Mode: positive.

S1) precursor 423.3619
Intense, 50-100%: 81.0699 [C6H9+],95.0855 [C7H11+],107.0855 [C8H11+],423.3624 [C30H47O+ precursor] | Moderate, 15-50%: 67.0543 [C5H7+],69.0699 [C5H9+],93.0699 [C7H9+],105.0699 [C8H9+],109.1012 [C8H13+],119.0855 [C9H11+],121.1012 [C9H13+],133.1013 [C10H13+],135.1170 [C10H15+],145.1012 [C11H13+],147.1169 [C11H15+],159.1169 [C12H15+]
What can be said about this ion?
The ion is C30H47O+. Confidence 1.00.

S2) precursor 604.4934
Intense, 50-100%: 189.1275 [C13H17O+],568.4726 [C37H62NO3+],586.4834 [C37H64NO4+] | Moderate, 15-50%: 98.0601 [C5H8NO+] | Faint, 0-15%: 82.0649 [C5H8N+],94.0653 [C6H8N+],108.0812 [C7H10N+],284.2003 [C19H26NO+],285.1852 [C19H25O2+],302.2126,364.3208 [C23H42NO2+],550.4629 [C37H60NO2+],604.4949 [C37H66NO5+ precursor]
What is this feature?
The ion is C37H66NO5+. Confidence 0.93.

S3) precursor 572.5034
Intense, 50-100%: 572.5041 [C37H66NO3+ precursor] | Moderate, 15-50%: 94.0651 [C6H8N+],288.2323 [C19H30NO+],554.4932 [C37H64NO2+] | Faint, 0-15%: 81.0699 [C6H9+],82.0652 [C5H8N+],93.0699 [C7H9+],95.0855 [C7H11+],109.0648 [C7H9O+],175.1483 [C13H19+],179.1432 [C12H19O+],253.1950 [C19H25+],270.2222 [C19H28N+],271.2057 [C19H27O+],284.2950 [C18H38NO+],289.2148,306.2429 [C19H32NO2+]
What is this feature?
Ion formula probably C37H66NO3+. Confidence 0.65.

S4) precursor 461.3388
Intense, 50-100%: 81.0699 [C6H9+],95.0855 [C7H11+],461.3373 [C30H46NaO2+ precursor] | Moderate, 15-50%: 67.0543 [C5H7+],69.0699 [C5H9+],82.0733,93.0698 [C7H9+],107.0856 [C8H11+],109.1012 [C8H13+],121.1014 [C9H13+],123.1170 [C9H15+] | Faint, 0-15%: 55.0542 [C4H7+],79.0541 [C6H7+],83.0857 [C6H11+],96.0888,105.0703 [C8H9+],110.1042,119.0856 [C9H11+],124.1201,133.1013 [C10H13+],135.1165 [C10H15+],137.1323 [C10H17+],149.1326 [C11H17+]
Best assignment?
The ion is C30H46NaO2+. This ion alone may not settle the call. Confidence 0.96.

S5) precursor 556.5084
Intense, 50-100%: 556.5092 [C37H66NO2+ precursor] | Faint, 0-15%: 60.0444 [C2H6NO+],81.0699 [C6H9+],93.0699 [C7H9+],95.0856 [C7H11+],105.0699 [C8H9+],107.0856 [C8H11+],131.0856 [C10H11+],133.1012 [C10H13+],143.0857 [C11H11+],145.1013 [C11H13+],157.1013 [C12H13+],171.1169 [C13H15+],177.1638 [C13H21+],185.1325 [C14H17+],255.2108 [C19H27+],272.2375 [C19H30N+],273.2213 [C19H29O+],284.2950 [C18H38NO+],290.2481 [C19H32NO+],538.4982 [C37H64NO+]
Which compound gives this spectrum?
The ion is C37H66NO2+. Confidence 0.95.

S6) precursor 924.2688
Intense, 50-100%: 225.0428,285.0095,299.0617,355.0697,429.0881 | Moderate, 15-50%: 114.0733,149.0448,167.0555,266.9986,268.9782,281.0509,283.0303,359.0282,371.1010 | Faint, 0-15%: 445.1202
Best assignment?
Not annotated.

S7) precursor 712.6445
Intense, 50-100%: 439.3778 [C27H51O4+],495.4406 [C31H59O4+] | Moderate, 15-50%: 81.0699 [C6H9+],95.0855 [C7H11+],467.4090 [C29H55O4+] | Faint, 0-15%: 85.1012 [C6H13+],109.1012 [C8H13+]
Identity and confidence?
[M+NH4]+ of TG 40:0, C43H82O6 (rule-based lipid annotation).

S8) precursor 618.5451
Intense, 50-100%: 81.0699 [C6H9+],82.0651 [C5H8N+],94.0651 [C6H8N+],288.2324 [C19H30NO+],600.5350 [C39H70NO3+] | Moderate, 15-50%: 67.0543 [C5H7+],91.0542 [C7H7+],93.0699 [C7H9+],95.0856 [C7H11+],174.1276 [C12H16N+],306.2430 [C19H32NO2+],312.3264 [C20H42NO+],582.5240 [C39H68NO2+]
What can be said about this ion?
The ion is C39H72NO4+. Confidence 0.91.

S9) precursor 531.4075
Intense, 50-100%: 105.0005 [C3H5O2S+],531.4057 [C30H59O5S+ precursor] | Moderate, 15-50%: 71.0855 [C5H11+],345.2094 [C18H33O4S+] | Faint, 0-15%: 57.0699,73.0284 [C3H5O2+],85.1012 [C6H13+],97.1012 [C7H13+],111.1168 [C8H15+],123.0111 [C3H7O3S+],273.1883 [C15H29O2S+],291.1988 [C15H31O3S+]
What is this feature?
C30H58O5S, [M+H]+: CCCCCCCCCCCCOC(=O)CCSCCC(=O)OCCCCCCC(O)CCCCC or an isomer (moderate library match). Chain, branch and double-bond positions are not determined. Compound class: Organic acids and derivatives > Carboxylic acids and derivatives. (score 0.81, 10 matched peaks).

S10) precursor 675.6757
Intense, 50-100%: 338.3419 [C22H44NO+] | Moderate, 15-50%: 83.0855 [C6H11+],321.3153 [C22H41O+] | Faint, 0-15%: 71.0856 [C5H11+],79.0542,81.0699 [C6H9+],85.1012,86.0601,93.0699 [C7H9+],95.0856 [C7H11+],97.0650 [C6H9O+],97.1012 [C7H13+],100.0757 [C5H10NO+],107.0857 [C8H11+],109.1011 [C8H13+],111.0805,111.1169,114.0915 [C6H12NO+],121.1013 [C9H13+],135.1169 [C10H15+],303.3047 [C22H39+],339.3451
Best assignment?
The ion is C44H87N2O2+. Class: Fatty Acyls. Confidence 0.99.

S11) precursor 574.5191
Intense, 50-100%: 556.5089 [C37H66NO2+] | Moderate, 15-50%: 272.2377 [C19H30N+],273.2214 [C19H29O+],574.5193 [C37H68NO3+ precursor] | Faint, 0-15%: 93.0698 [C7H9+],255.2109 [C19H27+],284.2943 [C18H38NO+],290.2480 [C19H32NO+],538.4971 [C37H64NO+]
What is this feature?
The ion is C37H68NO3+. Confidence 1.00.

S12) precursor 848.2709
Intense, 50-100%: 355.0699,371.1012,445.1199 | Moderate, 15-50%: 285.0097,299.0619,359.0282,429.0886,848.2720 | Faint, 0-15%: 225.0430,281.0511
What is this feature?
No confident match or formula.

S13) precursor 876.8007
Intense, 50-100%: 577.5185 [C37H69O4+],603.5341 [C39H71O4+] | Moderate, 15-50%: 95.0855 [C7H11+] | Faint, 0-15%: 93.0698 [C7H9+],97.1011 [C7H13+],109.1012 [C8H13+],121.1012 [C9H13+],578.5222
Best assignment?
triacylglycerol; TG 52:2; C55H102O6; [M+NH4]+. Sum composition; the individual chains are not resolved.

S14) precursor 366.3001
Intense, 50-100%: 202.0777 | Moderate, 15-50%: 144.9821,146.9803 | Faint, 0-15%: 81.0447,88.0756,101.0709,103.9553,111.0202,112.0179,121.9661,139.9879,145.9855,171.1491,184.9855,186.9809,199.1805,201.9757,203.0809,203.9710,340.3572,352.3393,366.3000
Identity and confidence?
Not annotated.

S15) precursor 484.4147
Intense, 50-100%: 200.1435 [C14H18N+],466.4042 [C32H52NO+] | Moderate, 15-50%: 82.0652 [C5H8N+],183.1168 [C14H15+]
What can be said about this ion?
The ion is C32H54NO2+. Confidence 0.94.

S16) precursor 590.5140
Intense, 50-100%: 81.0699 [C6H9+],82.0651 [C5H8N+],94.0651 [C6H8N+],572.5030 [C37H66NO3+]
Best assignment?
The ion is C37H68NO4+. Confidence 0.93.

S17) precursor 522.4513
Intense, 50-100%: 94.0651 [C6H8N+],138.0913 [C8H12NO+],504.4406 [C32H58NO3+] | Moderate, 15-50%: 82.0651 [C5H8N+] | Faint, 0-15%: 81.0698 [C6H9+],120.0807 [C8H10N+],126.0912 [C7H12NO+],156.1019 [C8H14NO2+]
Identity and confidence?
Ion formula probably C32H60NO4+. Confidence 0.75.

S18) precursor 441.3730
Intense, 50-100%: 69.0699 [C5H9+],81.0699 [C6H9+],93.0698 [C7H9+],95.0855 [C7H11+],107.0854 [C8H11+],109.1012 [C8H13+] | Moderate, 15-50%: 55.0542 [C4H7+],67.0542 [C5H7+],79.0543 [C6H7+],91.0543 [C7H7+],105.0699 [C8H9+],119.0855 [C9H11+],121.1012 [C9H13+],123.1169 [C9H15+],133.1012 [C10H13+],135.1168 [C10H15+],137.0959 [C9H13O+],145.1010 [C11H13+],147.1171 [C11H15+],149.1324 [C11H17+],159.1167 [C12H15+],423.3613 [C30H47O+],441.3734 [C30H49O2+ precursor]
What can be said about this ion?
The ion is C30H49O2+. Class: Prenol lipids. Confidence 1.00.

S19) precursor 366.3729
Intense, 50-100%: 57.0699 [C4H9+],69.0699 [C5H9+],366.3731 [C24H48NO+ precursor] | Moderate, 15-50%: 55.0542 [C4H7+],71.0855 [C5H11+],81.0699 [C6H9+],83.0855 [C6H11+],95.0855 [C7H11+],97.1012 [C7H13+],331.3358 [C24H43+],349.3466 [C24H45O+] | Faint, 0-15%: 67.0541 [C5H7+],85.1012 [C6H13+],93.0698 [C7H9+],97.0648 [C6H9O+],100.0756 [C5H10NO+],107.0853 [C8H11+],109.1011 [C8H13+],121.1012 [C9H13+]
Identity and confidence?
The ion is C24H48NO+. Confidence 0.99.

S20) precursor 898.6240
Intense, 50-100%: 556.5090 [C37H66NO2+] | Moderate, 15-50%: 255.2109 [C19H27+],273.2211 [C19H29O+],574.5192 [C37H68NO3+],880.6136 [C49H86NO12+] | Faint, 0-15%: 272.2376 [C19H30N+],284.2949 [C18H38NO+],538.4980 [C37H64NO+],557.5116,898.6276 [C49H88NO13+ precursor]
What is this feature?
C49H88NO13+; most likely C49H87NO13 as [M+H]+. No structure assigned. Class: Sphingolipids. Confidence 0.95.
